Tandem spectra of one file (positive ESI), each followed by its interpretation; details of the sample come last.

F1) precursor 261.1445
197.1290[1.00] [C10H17N2O2+ (CH2O2 + H2O lost)]  86.0965[0.54] [C5H12N+]  243.1340[0.50] [C11H19N2O4+ (H2O lost)]  84.0445[0.41] [C4H6NO+]  132.1022[0.38] [C6H14NO2+]  129.0661[0.27] [C5H9N2O2+]  198.1324[0.13]  102.0551[0.09] [C4H8NO2+]  244.1376[0.07]  225.1234[0.05] [C11H17N2O3+ (2 H2O lost)]
C11H21N2O5+; most likely C11H20N2O5 as [M+H]+. No structure assigned. Likely class: Carboxylic acids and derivatives. Retention 34 s.
Possible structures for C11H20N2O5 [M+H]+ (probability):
- glutamylisoleucine, CCC(C)C(NC(=O)C(N)CCC(=O)O)C(=O)O: 43%
- Glu-Leu, CC(C)CC(NC(=O)C(N)CCC(=O)O)C(=O)O: 3%
- gamma-Glu-Ile, CCC(C)C(NC(=O)CCC(N)C(=O)O)C(=O)O: 3%
- other: 51%

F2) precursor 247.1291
86.0965[1.00] [C5H12N+]  201.1239[0.92] [C9H17N2O3+ (CH2O2 lost)]  132.1022[0.71] [C6H14NO2+]  88.0394[0.53] [C3H6NO2+]  141.1026[0.41] [C7H13N2O+]  116.0708[0.37] [C5H10NO2+]  166.0864[0.35] [C9H12NO2+ (CH7NO3 lost)]  212.0921[0.30] [C10H14NO4+ (H2O + NH3 lost)]  104.0529[0.25]  187.1081[0.20] [C8H15N2O3+ (C2H4O2 lost)]
[M+H]+ of aspartylleucine (C10H18N2O5); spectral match. CC(C)CC(NC(=O)C(N)CC(=O)O)C(=O)O Regioisomers cannot be ruled out by MS2. Retention 35 s.

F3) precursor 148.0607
84.0445[1.00] [C4H6NO+ (CH2O2 + H2O lost)]  102.0550[0.35] [C4H8NO2+ (CH2O2 lost)]  130.0502[0.32] [C5H8NO3+ (H2O lost)]  84.0809[0.09]  148.0607[0.08] [precursor]  87.0441[0.06]  85.0478[0.05]  105.0337[0.05]  130.0865[0.05]  103.0543[0.04]
Neutral formula C5H9NO4 ([M+H]+); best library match glutamic acid, SMILES NC(CCC(=O)O)C(=O)O. Compound class: Organic acids and derivatives / Carboxylic acids and derivatives. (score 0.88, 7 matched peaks). Retention 35 s.

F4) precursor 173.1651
156.1384[1.00] [C9H18NO+ (NH3 lost)]  72.0811[0.43] [C4H10N+]  173.1651[0.25] [precursor]  157.1416[0.11]  85.0649[0.09] [C5H9O+ (C4H12N2 lost)]  57.0704[0.06] [C4H9+]  114.0915[0.06] [C6H12NO+ (C3H9N lost)]  74.0239[0.04]  100.1121[0.04]  150.0142[0.03]
C9H21N2O+; most likely C9H20N2O as [M+H]+. No structure assigned. Retention 39 s.

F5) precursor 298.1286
280.1180[1.00] [C14H18NO5+ (H2O lost)]  234.1125[0.86] [C13H16NO3+ (CH2O2 + H2O lost)]  262.1074[0.44] [C14H16NO4+ (2 H2O lost)]  120.0810[0.40] [C8H10N+]  131.0581[0.27]  132.0811[0.20] [C9H10N+]  281.1215[0.19]  144.0811[0.15] [C10H10N+]  166.0863[0.14] [C9H12NO2+]  252.1235[0.14] [C13H18NO4+ (CH2O2 lost)]
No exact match. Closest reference: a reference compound, O=CC(NC(Cc1ccccc1)C(=O)O)C(O)C(O)C(O)CO ([M+H]+ 328.1391), shifted by -30.0106 (-CH2O). Formula C14H19NO6, [M+H]+. The formula is firmer than the structure. Retention 42 s.

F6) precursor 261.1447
197.1290[1.00] [C10H17N2O2+ (CH2O2 + H2O lost)]  132.1022[0.91] [C6H14NO2+]  86.0965[0.87] [C5H12N+]  84.0445[0.79] [C4H6NO+]  243.1339[0.72] [C11H19N2O4+ (H2O lost)]  102.0550[0.18] [C4H8NO2+]  198.1323[0.17]  141.0662[0.13] [C6H9N2O2+]  129.0661[0.12] [C5H9N2O2+]  164.9301[0.10]
C11H21N2O5+; most likely C11H20N2O5 as [M+H]+. No structure assigned. Likely class: Carboxylic acids and derivatives. Retention 45 s.
Possible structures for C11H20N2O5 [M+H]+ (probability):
- glutamylisoleucine, CCC(C)C(NC(=O)C(N)CCC(=O)O)C(=O)O: 43%
- Glu-Leu, CC(C)CC(NC(=O)C(N)CCC(=O)O)C(=O)O: 3%
- gamma-Glu-Ile, CCC(C)C(NC(=O)CCC(N)C(=O)O)C(=O)O: 3%
- other: 51%

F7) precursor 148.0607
84.0445[1.00] [C4H6NO+ (CH2O2 + H2O lost)]  102.0550[0.35] [C4H8NO2+ (CH2O2 lost)]  130.0502[0.30] [C5H8NO3+ (H2O lost)]  105.0336[0.10]  148.0607[0.09] [precursor]  84.0809[0.08]  130.9668[0.07]  85.0478[0.05]  130.0865[0.04]  97.0078[0.04]
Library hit: glutamic acid; C5H9NO4; [M+H]+; NC(CCC(=O)O)C(=O)O. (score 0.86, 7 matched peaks). Retention 46 s.

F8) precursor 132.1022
86.0965[1.00] [C5H12N+ (CH2O2 lost)]  72.9374[0.14]  113.9639[0.10]  87.0999[0.05]  122.0196[0.04]  69.0702[0.04] [C5H9+ (CH5NO2 lost)]  90.9477[0.04]  114.0916[0.04]  74.0239[0.03]  88.0394[0.03]
C6H14NO2+; most likely C6H13NO2 as [M+H]+. No structure assigned. Retention 55 s.
Possible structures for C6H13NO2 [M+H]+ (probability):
- Leucine, CC(C)CC(N)C(=O)O: 23%
- Isoleucine, CCC(C)C(N)C(=O)O: 12%
- Norleucine, CCCCC(N)C(=O)O: 5%
- other: 60%

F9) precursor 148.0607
84.0445[1.00] [C4H6NO+ (CH2O2 + H2O lost)]  102.0551[0.33] [C4H8NO2+ (CH2O2 lost)]  130.0503[0.28] [C5H8NO3+ (H2O lost)]  105.0337[0.13]  130.9668[0.09]  84.0809[0.07]  97.0077[0.06]  148.0605[0.05] [precursor]  107.9505[0.05]  85.0478[0.05]
C5H9NO4, seen as [M+H]+; assigned to glutamic acid, NC(CCC(=O)O)C(=O)O. Likely class: Carboxylic acids and derivatives. Retention 57 s.
Possible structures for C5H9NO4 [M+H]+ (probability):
- glutamic acid, NC(CCC(=O)O)C(=O)O: 91%
- other: 9%

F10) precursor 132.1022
86.0965[1.00] [C5H12N+ (CH2O2 lost)]  72.9374[0.16]  113.9639[0.13]  87.0998[0.06]  122.0195[0.05]  69.0702[0.04] [C5H9+ (CH5NO2 lost)]  90.9477[0.04]  72.0811[0.03]  74.0240[0.03]  99.0033[0.03]
C6H14NO2+; most likely C6H13NO2 as [M+H]+. No structure assigned. Likely class: Carboxylic acids and derivatives. Retention 65 s.
Possible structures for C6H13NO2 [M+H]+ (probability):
- Leucine, CC(C)CC(N)C(=O)O: 23%
- Isoleucine, CCC(C)C(N)C(=O)O: 12%
- Norleucine, CCCCC(N)C(=O)O: 5%
- other: 60%

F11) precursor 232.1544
72.0811[1.00] [C4H10N+]  210.0245[0.19]  86.0965[0.12] [C5H12N+]  73.0844[0.08]  187.0083[0.07]  104.0706[0.07] [C4H10NO2+]  164.9301[0.07]  74.0603[0.05] [C3H8NO+]  216.1234[0.05] [C10H18NO4+ (CH4 lost)]  132.1022[0.04] [C6H14NO2+]
Composition C11H22NO4+; not identified further. Likely class: Carboxylic acids and derivatives. Retention 72 s.

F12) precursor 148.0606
84.0445[1.00] [C4H6NO+ (CH2O2 + H2O lost)]  130.0502[0.27] [C5H8NO3+ (H2O lost)]  102.0551[0.27] [C4H8NO2+ (CH2O2 lost)]  105.0336[0.21]  130.9667[0.16]  130.0084[0.09]  107.9506[0.09]  97.0077[0.08]  148.0608[0.07] [precursor]  89.9399[0.06]
C5H9NO4, seen as [M+H]+; assigned to glutamic acid, NC(CCC(=O)O)C(=O)O. Likely class: Carboxylic acids and derivatives. Retention 74 s.
Possible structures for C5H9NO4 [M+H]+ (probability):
- glutamic acid, NC(CCC(=O)O)C(=O)O: 92%
- other: 8%

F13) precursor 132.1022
86.0965[1.00] [C5H12N+ (CH2O2 lost)]  113.9639[0.13]  72.9374[0.13]  90.9478[0.05]  122.0194[0.05]  69.0702[0.05] [C5H9+ (CH5NO2 lost)]  87.0999[0.05]  132.1021[0.04] [precursor]  99.0034[0.03]  74.0240[0.03]
C6H14NO2+; most likely C6H13NO2 as [M+H]+. No structure assigned. Likely class: Carboxylic acids and derivatives. Retention 76 s.
Possible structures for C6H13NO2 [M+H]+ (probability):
- Leucine, CC(C)CC(N)C(=O)O: 23%
- Isoleucine, CCC(C)C(N)C(=O)O: 12%
- Norleucine, CCCCC(N)C(=O)O: 5%
- other: 60%

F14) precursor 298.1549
298.1551[1.00] [precursor]  255.1134[0.17] [C15H15N2O2+ (C2H5N lost)]  281.1284[0.16] [C17H17N2O2+ (NH3 lost)]  241.0973[0.15] [C14H13N2O2+ (C3H7N lost)]  87.0441[0.06] [C4H7O2+]  89.0597[0.05]  121.0761[0.04] [C7H9N2+]  71.0608[0.03] [C3H7N2+]  57.0704[0.03] [C4H9+]  107.0604[0.03] [C6H7N2+]
Composition C17H20N3O2+; not identified further. Retention 80 s.
Possible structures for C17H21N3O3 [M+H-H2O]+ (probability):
- Oxymorphazone, CN1CCC23c4c5ccc(O)c4OC2C(=NN)CCC3(O)C1C5: 26%
- other: 74%

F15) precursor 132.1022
86.0965[1.00] [C5H12N+ (CH2O2 lost)]  72.9374[0.17]  113.9639[0.12]  122.0194[0.08]  87.0999[0.07]  90.9478[0.05]  69.0702[0.04] [C5H9+ (CH5NO2 lost)]  132.1022[0.04] [precursor]  72.0811[0.03]  99.0033[0.03]
C6H14NO2+; most likely C6H13NO2 as [M+H]+. No structure assigned. Likely class: Carboxylic acids and derivatives. Retention 86 s.
Possible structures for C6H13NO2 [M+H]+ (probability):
- Leucine, CC(C)CC(N)C(=O)O: 23%
- Isoleucine, CCC(C)C(N)C(=O)O: 12%
- Norleucine, CCCCC(N)C(=O)O: 5%
- other: 60%

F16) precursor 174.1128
90.0550[1.00] [C3H8NO2+ (C5H8O lost)]  141.0913[0.49]  125.0028[0.40]  85.0649[0.35] [C5H9O+ (C3H7NO2 lost)]  57.0704[0.32] [C4H9+]  156.1020[0.25] [C8H14NO2+ (H2O lost)]  106.9921[0.20]  97.0649[0.15] [C6H9O+ (C2H7NO2 lost)]  158.0028[0.12]  100.1121[0.12] [C6H14N+ (C2H2O3 lost)]
C8H16NO3+; most likely C8H15NO3 as [M+H]+. No structure assigned. Likely class: Carboxylic acids and derivatives. Retention 87 s.

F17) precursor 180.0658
108.0445[1.00] [C6H6NO+ (C3H4O2 lost)]  111.9685[0.69]  152.0709[0.41] [C8H10NO2+ (CO lost)]  134.0603[0.34] [C8H8NO+ (CH2O2 lost)]  139.9637[0.27]  106.0653[0.20] [C7H8N+ (C2H2O3 lost)]  129.9793[0.19]  157.9739[0.15]  120.0809[0.13]  112.9670[0.12]
Composition C9H10NO3+; not identified further. Retention 88 s.
Possible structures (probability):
- 2-[2-formyl-5-(hydroxymethyl)pyrrol-1-yl]propanoic acid, CC(C(=O)O)n1c(C=O)ccc1CO as [M+H-H2O]+ (in silico): 9%
- CC1C(=O)OCc2ccc(C=O)n21 as [M+H]+: 8%
- other: 83%

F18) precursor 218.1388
183.1020[1.00] [C10H15O3+ (H2O + NH3 lost)]  99.0441[0.27] [C5H7O2+]  165.0912[0.25] [C10H13O2+ (2 H2O + NH3 lost)]  155.1068[0.13] [C9H15O2+ (CH5NO2 lost)]  184.1052[0.11]  123.0807[0.07] [C8H11O+ (C2H9NO3 lost)]  137.0964[0.06] [C9H13O+ (CH7NO3 lost)]  127.0756[0.05] [C7H11O2+ (C3H9NO2 lost)]  141.0914[0.04] [C8H13O2+ (C2H7NO2 lost)]  95.0855[0.04] [C7H11+]
C10H20NO4+; most likely C10H16O4 as [M+NH4]+. No structure assigned. Retention 93 s.
Possible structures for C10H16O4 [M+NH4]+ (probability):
- 6,9-dioxo-decanoic acid, CC(=O)CCC(=O)CCCCC(=O)O: 18%
- other: 82%

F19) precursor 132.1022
86.0965[1.00] [C5H12N+ (CH2O2 lost)]  72.9374[0.15]  113.9639[0.15]  122.0194[0.08]  87.0998[0.07]  90.9476[0.06]  69.0702[0.04] [C5H9+ (CH5NO2 lost)]  132.1021[0.04] [precursor]  99.0033[0.03]  106.9920[0.03]
C6H14NO2+; most likely C6H13NO2 as [M+H]+. No structure assigned. Likely class: Carboxylic acids and derivatives. Retention 96 s.
Possible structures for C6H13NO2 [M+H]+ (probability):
- Leucine, CC(C)CC(N)C(=O)O: 23%
- Isoleucine, CCC(C)C(N)C(=O)O: 12%
- Norleucine, CCCCC(N)C(=O)O: 5%
- other: 60%

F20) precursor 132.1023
86.0965[1.00] [C5H12N+ (CH2O2 lost)]  72.9374[0.18]  113.9639[0.14]  73.0651[0.09] [C4H9O+ (C2H5NO lost)]  122.0195[0.09]  90.9477[0.06]  69.0702[0.05] [C5H9+ (CH5NO2 lost)]  87.0999[0.05]  99.0034[0.03]  132.1019[0.03] [precursor]
C6H14NO2+; most likely C6H13NO2 as [M+H]+. No structure assigned. Retention 107 s.
Possible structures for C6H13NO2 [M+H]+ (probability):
- Leucine, CC(C)CC(N)C(=O)O: 23%
- Isoleucine, CCC(C)C(N)C(=O)O: 12%
- Norleucine, CCCCC(N)C(=O)O: 5%
- other: 60%

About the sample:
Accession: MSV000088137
